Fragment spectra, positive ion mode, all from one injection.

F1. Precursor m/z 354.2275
strong (>30%): 354.2273 [C19H32NO5+ (precursor)] 336.2166 [C19H30NO4+ (loss of H2O)]
medium (5-30%): 152.1435 [C10H18N+] 100.1126 [C6H14N+] 245.1176 273.1131 330.8403 99.0445 [C5H7O2+] 337.2013 [C19H29O5+ (loss of NH3)] 246.1855 [C16H24NO+] 277.1429 218.1908 [C15H24N+] 304.1923 [C18H26NO3+ (loss of CH6O2)] 318.2090 319.1891 305.1732 305.1376 280.8135 337.1640
weak (<5%): 319.2257 291.1951 121.1014 [C9H13+] 217.1229 213.0901 123.0805 [C8H11O+] 135.0807 [C9H11O+] 259.1345 [C16H19O3+ (loss of C3H13NO2)] 239.9089 291.1626 199.1131 133.1013 [C10H13+] 107.0856 [C8H11+] 137.0962 [C9H13O+] 109.0654 [C7H9O+] 95.0864 [C7H11+] 304.7971
Assignment: The ion is C19H32NO5+. Retention 9.1 min.

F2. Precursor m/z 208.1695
strong (>30%): 208.1694 [C13H22NO+ (precursor)] 180.1746 [C12H22N+ (loss of CO)] 149.0600
medium (5-30%): 124.1124 [C8H14N+ (loss of C5H8O)] 149.0715 81.0705 [C6H9+] 110.0970 [C7H12N+ (loss of C6H10O)] 93.0705 [C7H9+] 79.0548 [C6H7+] 107.0865 [C8H11+] 95.0862 [C7H11+] 149.0824 84.0814 [C5H10N+] 96.0812 [C6H10N+] 138.1281 [C9H16N+ (loss of C4H6O)] 121.1015 [C9H13+ (loss of C4H9NO)] 82.0657 [C5H8N+] 124.0877 190.1594 [C13H20N+ (loss of H2O)] 97.1018 [C7H13+] 150.0663 165.1144 [C10H15NO+•] 163.1485 [C12H19+ (loss of CH3NO)] 125.0822 137.8230 200.0077
Assignment: The ion is C13H22NO+. Retention 8.7 min.
Structure candidates for C13H23NO2 [M+H-H2O]+, most likely first: 12-cyanododecanoic acid, N#CCCCCCCCCCCCC(=O)O 0.42; not listed 0.58

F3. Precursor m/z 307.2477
strong (>30%): 89.0603 [C4H9O2+] 195.1227 [C8H19O5+] 133.0859 [C6H13O3+]
medium (5-30%): 215.1071 275.1638 97.0653 [C6H9O+] 145.1016 [C11H13+] 289.1795 119.0857 [C9H11+] 233.1186 107.0707 [C4H11O3+] 123.0804 [C8H11O+] 109.0654 [C7H9O+] 121.1014 [C9H13+] 201.0915 159.1171 [C12H15+] 107.0862 [C8H11+] 289.1468 215.1432 187.1115 247.1333 257.1547 95.0862 [C7H11+] 161.0973 283.9367 135.0803 [C9H11O+] 95.0497 [C6H7O+] 163.1115 [C11H15O+] 93.0705 [C7H9+] 177.1124 [C8H17O4+] 111.0810 [C7H11O+] 157.1017 151.0753 99.0446 [C5H7O2+] 165.0908 197.0960
Assignment: Likely formula C16H34O5 ([M+H]+, ion C16H35O5+). Likely class: Organooxygen compounds. Retention 9.2 min.
Structure candidates for C16H34O5 [M+H]+, most likely first: CCCCCCCCOCCOCCOCCOCCO 0.10; not listed 0.90

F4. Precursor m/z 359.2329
strong (>30%): 359.2332 [C21H31N2O3+ (precursor)] 205.1338 [C12H17N2O+]
medium (5-30%): 149.0963 [C10H13O+] 164.1071 [C10H14NO+] 133.1015 [C10H13+] 107.0860 [C8H11+] 161.0963 [C11H13O+] 135.0807 [C9H11O+] 122.0967 [C8H12N+] 176.1072 [C11H14NO+] 196.1333 [C11H18NO2+] 85.0403 [C3H5N2O+] 146.0967 [C10H12N+] 105.0703 [C8H9+] 93.0705 [C7H9+] 160.1126 [C11H14N+] 121.1015 [C9H13+] 178.1225 [C11H16NO+] 188.1068 [C12H14NO+] 95.0863 [C7H11+] 97.0402 [C4H5N2O+] 125.0715 [C6H9N2O+] 91.0546 [C7H7+] 251.1387
weak (<5%): 81.0705 [C6H9+] 119.0862 [C9H11+] 109.1017 [C8H13+] 96.0814 [C6H10N+] 233.1289 [C13H17N2O2+] 137.0965 [C9H13O+] 79.0548 [C6H7+] 131.0858 [C10H11+] 136.1121 [C9H14N+] 174.0916 [C11H12NO+] 162.0916 [C10H12NO+] 82.0656 [C5H8N+]
Assignment: The ion is C21H31N2O3+. Retention 8.8 min.

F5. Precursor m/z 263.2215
strong (>30%): 89.0603 239.9080
medium (5-30%): 151.0966 [C6H15O4+] 133.0860 154.0685 203.1063 189.8815 231.1016 150.9757 107.0709 [C4H11O3+]
weak (<5%): 189.0913 148.9773 203.1414 231.1377 161.0963 133.1016 143.0858 185.1329 95.0497 130.0864 83.0496 175.1119 119.0859 204.1132 79.0549
Assignment: Likely formula C14H30O4 ([M+H]+, ion C14H31O4+). Likely class: Organooxygen compounds. Retention 9.2 min.
Structure candidates for C14H30O4 [M+H]+, most likely first: 2-[2-(2-octoxyethoxy)ethoxy]ethanol, CCCCCCCCOCCOCCOCCO 0.19; not listed 0.81

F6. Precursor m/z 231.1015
strong (>30%): 231.1016 [C14H15O3+ (precursor)] 203.1067 [C13H15O2+ (loss of CO)]
medium (5-30%): 188.0834 [C12H12O2+•]
weak (<5%): 173.0961 [C12H13O+ (loss of C2H2O2)] 213.1268 171.1171 201.0913
Assignment: The ion is C14H15O3+. Retention 9.0 min.

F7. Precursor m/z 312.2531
strong (>30%): 186.1489 [C10H20NO2+] 276.2322 [C18H30NO+ (loss of 2 H2O)] 294.2427 [C18H32NO2+ (loss of H2O)]
medium (5-30%): 312.2527 [C18H34NO3+ (precursor)] 168.1384 [C10H18NO+]
weak (<5%): 142.1228 138.1273 155.1064 109.1014 263.1270
Assignment: Likely formula C18H33NO3 ([M+H]+, ion C18H34NO3+). Retention 9.0 min.

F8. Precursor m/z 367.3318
strong (>30%): 367.3320 [C22H43N2O2+ (precursor)] 183.1857 [C11H23N2+] 349.3214 [C22H41N2O+ (loss of H2O)]
weak (<5%): 166.1592 [C11H20N+] 184.1696 [C11H22NO+] 149.1326 [C11H17+] 83.0862 93.0704 107.0858 81.0704
Assignment: The ion is C22H43N2O2+. Likely class: Lactams. Retention 9.0 min.

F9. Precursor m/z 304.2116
strong (>30%): 209.1537 [C13H21O2+ (loss of C2H9NO3)] 177.1275 [C12H17O+] 159.1169 [C12H15+] 255.1591 [C14H23O4+ (loss of CH7NO)]
medium (5-30%): 223.1327 [C13H19O3+ (loss of C2H11NO2)] 139.0755 [C8H11O2+] 135.1169 [C10H15+] 111.0445 [C6H7O2+] 205.1225 [C13H17O2+ (loss of C2H13NO3)] 81.0704 [C6H9+] 95.0860 [C7H11+] 122.0812 237.1484 [C14H21O3+ (loss of CH9NO2)] 179.1431 [C12H19O+] 149.1328 [C11H17+] 161.1326 [C12H17+] 133.1016 [C10H13+] 93.0704 [C7H9+] 187.1120 [C13H15O+] 195.1382 [C12H19O2+] 287.1879
weak (<5%): 129.0548 [C6H9O3+] 85.0653 [C5H9O+] 131.0862 [C10H11+] 79.0550 117.0704 97.0654 189.1125 91.0548 83.0862 119.0858 105.0703 241.1438 85.1017 83.0498
Assignment: The ion is C15H30NO5+. Retention 9.0 min.

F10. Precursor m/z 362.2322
strong (>30%): 192.1020 [C11H14NO2+] 210.1125 [C11H16NO3+] 174.0914 [C11H12NO+] 362.2338 [C21H32NO4+ (precursor)]
medium (5-30%): 344.2227 [C21H30NO3+ (loss of H2O)] 91.0548 [C7H7+] 129.0700 [C10H9+] 105.0704 [C8H9+] 88.0397 [C3H6NO2+] 175.0754 [C11H11O2+]
weak (<5%): 133.0649 [C9H9O+] 155.1068 132.0811 157.0652 93.0705 107.0860 135.1173 131.0857 146.0966 100.1127 95.0163
Assignment: Likely formula C21H31NO4 ([M+H]+, ion C21H32NO4+). Retention 9.0 min.

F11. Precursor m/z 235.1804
strong (>30%): 86.0970 [C5H12N+] 235.1805 [C14H23N2O+ (precursor)]
medium (5-30%): 207.0917
weak (<5%): 206.0845 190.1154 204.1310 203.0339 175.1119 203.1068
Assignment: Likely formula C14H22N2O ([M+H]+, ion C14H23N2O+). Retention 8.8 min.

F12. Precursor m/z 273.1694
strong (>30%): 227.1277 [C12H19O4+ (loss of C2H6O)] 191.1068 [C12H15O2+ (loss of C2H10O3)] 181.1223 [C11H17O2+ (loss of C3H8O3)] 163.1118 [C11H15O+] 111.0445 [C6H7O2+] 153.1273 [C10H17O+]
medium (5-30%): 209.1173 [C12H17O3+ (loss of C2H8O2)] 135.1170 [C10H15+] 109.1016 [C8H13+] 111.0807 [C7H11O+] 145.1007 [C11H13+] 83.0499 [C5H7O+] 121.1014 [C9H13+] 173.0965 [C12H13O+] 241.1438 [C13H21O4+ (loss of CH4O)] 238.1885 107.0861 [C8H11+] 147.1172 [C11H15+] 149.0968 [C10H13O+] 95.0862 [C7H11+] 79.0549 [C6H7+] 115.0393 [C5H7O3+] 81.0704 [C6H9+] 220.1785 93.0706 [C7H9+] 199.1131
weak (<5%): 97.0655 [C6H9O+] 199.1321 131.0854 213.1273 95.0495 241.0846 105.0701 129.0695 99.0445 85.0653
Assignment: Likely formula C14H24O5 ([M+H]+, ion C14H25O5+). Retention 8.8 min.

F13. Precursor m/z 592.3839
strong (>30%): 592.3844 [C33H54NO8+ (precursor)] 140.1070 [C8H14NO+]
medium (5-30%): 574.3701 122.0969 [C8H12N+]
weak (<5%): 100.1128 [C6H14N+] 118.0862 197.9187 435.9617 445.9109
Assignment: The ion is C33H54NO8+. Retention 8.9 min.

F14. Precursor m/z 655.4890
strong (>30%): 328.2486 [C18H34NO4+] 158.1177 [C8H16NO2+] 176.1280 [C8H18NO3+]
medium (5-30%): 140.1070 [C8H14NO+] 310.2365
weak (<5%): 141.0906 95.0861 450.1289 554.7173 76.0384 176.0623 135.1171 134.0410 148.0180 223.7784
Assignment: The ion is C36H67N2O8+. Retention 8.6 min.

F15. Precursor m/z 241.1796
strong (>30%): 223.1691 [C14H23O2+ (loss of H2O)] 133.1013 187.1481 [C14H19+ (loss of 3 H2O)]
medium (5-30%): 205.1575 121.1012 [C9H13+] 209.0599 81.0704 [C6H9+] 95.0861 [C7H11+] 149.1323 [C11H17+ (loss of C3H8O3)] 131.0853 [C10H11+] 109.0652 [C7H9O+] 109.1013 [C8H13+] 97.0652 [C6H9O+] 139.1118 [C9H15O+] 177.1638 [C13H21+ (loss of CH2O2 + H2O)] 159.1171 [C12H15+ (loss of C2H10O3)] 93.0702 [C7H9+] 91.0548 [C7H7+] 85.0653 241.1816 [C14H25O3+ (precursor)] 107.0859 [C8H11+] 125.0963 [C8H13O+] 145.1013 [C11H13+ (loss of C3H12O3)] 123.1169 [C9H15+] 105.0703 [C8H9+] 135.1171 [C10H15+] 111.0806 [C7H11O+] 167.1431 [C11H19O+ (loss of C3H6O2)] 163.1117 [C11H15O+ (loss of C3H10O2)] 79.0548 [C6H7+] 147.1170 [C11H15+ (loss of C3H10O3)] 151.1117 [C10H15O+ (loss of C4H10O2)]
weak (<5%): 181.1218 99.0812 [C6H11O+] 149.0960 119.0859 [C9H11+]
Assignment: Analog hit: FA 18:2;O | [M+H]+ | delta -56.0626 | -C4H8. 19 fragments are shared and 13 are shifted. Ion C14H25O3+, neutral C14H24O3. The link is tentative. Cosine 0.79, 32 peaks. Retention 8.9 min.

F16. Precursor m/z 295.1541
strong (>30%): 249.1486 [C15H21O3+ (loss of CH2O2)] 235.1330 [C14H19O3+ (loss of C2H4O2)] 263.1280 [C15H19O4+ (loss of CH4O)] 295.1553 [C16H23O5+ (precursor)] 217.1227 [C14H17O2+ (loss of C2H6O3)]
medium (5-30%): 260.1373 278.1472 189.1274 [C13H17O+] 232.1415 107.0859 [C8H11+] 277.1443 [C16H21O4+ (loss of H2O)] 95.0498 [C6H7O+] 203.1064 [C13H15O2+ (loss of C3H8O3)] 197.0806 [C10H13O4+ (loss of C6H10O)] 193.1228 [C12H17O2+] 175.1116 [C12H15O+] 149.0961 [C10H13O+] 143.0702 [C7H11O3+] 157.1013 [C12H13+] 99.0446 [C5H7O2+] 115.0759 [C6H11O2+] 105.0705 [C8H9+] 245.1173 [C15H17O3+ (loss of CH6O2)] 159.1173 [C12H15+] 131.0858 [C10H11+] 109.0654 [C7H9O+] 133.1014 [C10H13+] 121.1017 [C9H13+] 95.0863 [C7H11+] 231.1018 [C14H15O3+ (loss of C2H8O2)] 119.0859 [C9H11+] 111.0808 [C7H11O+] 93.0705 [C7H9+] 109.1015 [C8H13+] 135.0807 [C9H11O+] 161.0971 [C11H13O+]
Assignment: Likely formula C16H22O5 ([M+H]+, ion C16H23O5+). Retention 8.7 min.

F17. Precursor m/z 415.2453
strong (>30%): 199.0733 [C6H16O5P+] 243.0995 [C8H20O6P+] 143.0106 [C2H8O5P+] 98.9847 [H4O4P+] 297.1471 [C12H26O6P+] 101.0965 [C6H13O+] 299.1620 [C12H28O6P+]
medium (5-30%): 83.0863 [C6H11+] 125.0000 [C2H6O4P+] 343.1892 [C14H32O7P+ (loss of C4H8O)] 197.0578 [C6H14O5P+] 415.2460 [C18H40O8P+ (precursor)] 315.1565 [C12H28O7P+] 81.0705 [C6H9+] 225.0893 [C8H18O5P+] 215.0690 [C6H16O6P+] 155.0106 [C3H8O5P+] 397.3100 169.0268 [C4H10O5P+] 142.1233
weak (<5%): 163.1126 100.1123
Assignment: [M+H]+ of C18H39O8P; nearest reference CCCCOCCOP(=O)(OCCOCCCC)OCCOCCC(C)O, or a close isomer. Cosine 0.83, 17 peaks. Retention 8.7 min.

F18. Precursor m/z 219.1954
strong (>30%): 89.0603 107.0707 [C4H11O3+]
medium (5-30%): 159.1175 145.1010 131.0858 117.0550 159.0802 173.1324 119.0858 201.1268 149.0967 105.0707 130.0860 163.0748 95.0856 [C7H11+] 201.1652 177.1278 161.0962 157.1013 135.0804 91.0548 177.1138 177.0892 121.1016 [C9H13+ (loss of C3H14O3)] 178.9548
Assignment: Likely formula C12H26O3 ([M+H]+, ion C12H27O3+). Retention 9.1 min.

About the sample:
Mass spectrometer: Q Exactive
Run details: run type: pooled QC; method: basic mobile phase
Project: 2D-DOM I
Accession: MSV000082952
